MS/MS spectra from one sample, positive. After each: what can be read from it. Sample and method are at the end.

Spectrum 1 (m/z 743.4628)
(121.1017,598) C9H13+|(148.9972,9999) C2H7NaO4P+|(167.0077,879) C2H9NaO5P+|(261.2207,548) C18H29O+|(465.2357,1311)
(573.4881,997)|(595.4720,2468)|(596.4750,1128)|(597.4834,937) C37H66NaO4+|(599.5015,4509)
(600.5058,1813)|(615.4979,1822)|(616.5006,1066)|(617.4535,6181)|(618.4567,3254)
(619.4640,778)|(621.4836,2197) C39H66NaO4+|(743.4614,8617) C41H69NaO8P+ (precursor)
Assignment: Ion C41H69NaO8P+, likely [M+Na]+ of C41H69O8P; structure open. Likely class: Glycerophospholipids. Retention time: 11.5 min.
Chance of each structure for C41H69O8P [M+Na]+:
50% CCC=CCC=CCC=CCCCCCCCC(=O)OCC(COP(=O)(O)OCC)OC(=O)CCCCCCCC=CCC=CCC=CCC
11% CCC=CCC=CCC=CCCCCCCCCCC(=O)OC(COC(=O)CCCCCC=CCC=CCC=CCC)COP(=O)(O)OCC
39% other

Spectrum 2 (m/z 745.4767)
(148.9971,9999) C2H7NaO4P+|(150.0001,307)|(167.0076,687) C2H9NaO5P+|(465.2369,982) C23H39NaO6P+|(467.2525,732) C23H41NaO6P+
(573.4857,341)|(597.4876,2334)|(598.4891,1146)|(599.5001,926) C37H68NaO4+|(617.4559,799)
(618.4546,457)|(619.4686,6567)|(620.4730,2783)|(621.4810,1489)|(622.4905,500)
(637.4797,345)|(743.4591,1011)|(745.4770,7402) C41H71NaO8P+ (precursor)
Assignment: Ion C41H71NaO8P+, likely [M+Na]+ of C41H71O8P; structure open. Likely class: Glycerophospholipids. Retention time: 11.7 min.
Chance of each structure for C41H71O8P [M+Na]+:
30% CCC=CCC=CCC=CCCCCCCCC(=O)OC(COC(=O)CCCCCCCC=CCC=CCCCCC)COP(=O)(O)OCC
70% other

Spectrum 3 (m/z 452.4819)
(200.2013,1150) C12H26NO+|(228.2331,695) C14H30NO+|(256.2625,276) C16H34NO+|(452.4816,9999) C30H62NO+ (precursor)
Assignment: Ion C30H62NO+, likely [M+H]+ of C30H61NO; structure open. Likely class: Fatty Acyls. Retention time: 12.2 min.
Chance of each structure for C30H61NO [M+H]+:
46% N-octadecyldodecanamide, CCCCCCCCCCCCCCCCCCNC(=O)CCCCCCCCCCC
3% 2-decyl-3-methylnonadecanamide, CCCCCCCCCCCCCCCCC(C)C(CCCCCCCCCC)C(N)=O
3% N-hexadecyltetradecanamide, CCCCCCCCCCCCCCCCNC(=O)CCCCCCCCCCCCC
48% other

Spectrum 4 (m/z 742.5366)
(95.0875,289)|(123.1155,410)|(137.1314,344)|(148.9969,9755)|(167.0077,867)
(183.0403,463)|(245.2272,351)|(263.2363,1136) C18H31O+|(306.2794,589) C20H36NO+|(337.2744,527) C21H37O3+
(467.2524,1551)|(485.2660,315)|(599.5032,9999) C39H67O4+|(600.5055,3686)|(601.5162,1196)
(621.4845,8998) C34H70O7P+|(622.4888,938)|(639.4990,378)
Assignment: The ion is C41H77NO8P+. Retention time: 13.0 min.
Chance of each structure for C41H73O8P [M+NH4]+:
30% CCCCCC=CCC=CCCCCCCCC(=O)OCC(COP(=O)(O)OCC)OC(=O)CCCCCCCC=CCC=CCCCCC
3% CCCC=CCC=CCCCCCCCC(=O)OCC(COP(=O)(O)OCC)OC(=O)CCCCCCCCCC=CCC=CCCCCC
67% other

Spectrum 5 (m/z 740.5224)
(95.0856,247)|(109.1016,213)|(148.9968,226)|(183.0413,269)|(245.2270,206)
(263.2367,825) C18H31O+|(306.2790,2282) C20H36NO+|(307.2821,447)|(337.2733,1197) C21H37O3+|(338.2783,283)
(599.5035,9999) C39H67O4+|(600.5074,4218)|(601.5120,994)
Assignment: [M+H]+ of PE 36:4, C41H74NO8P (rule-based lipid annotation). Sum composition; the individual chains are not resolved. Retention time: 13.1 min.

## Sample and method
Source given for the study: food metagenome
MS platform: maXis
Method: dilution 1x
Material: raw english pea
Project: GFOP - subsets - Qemistree
Keywords: food, global foodomics
MassIVE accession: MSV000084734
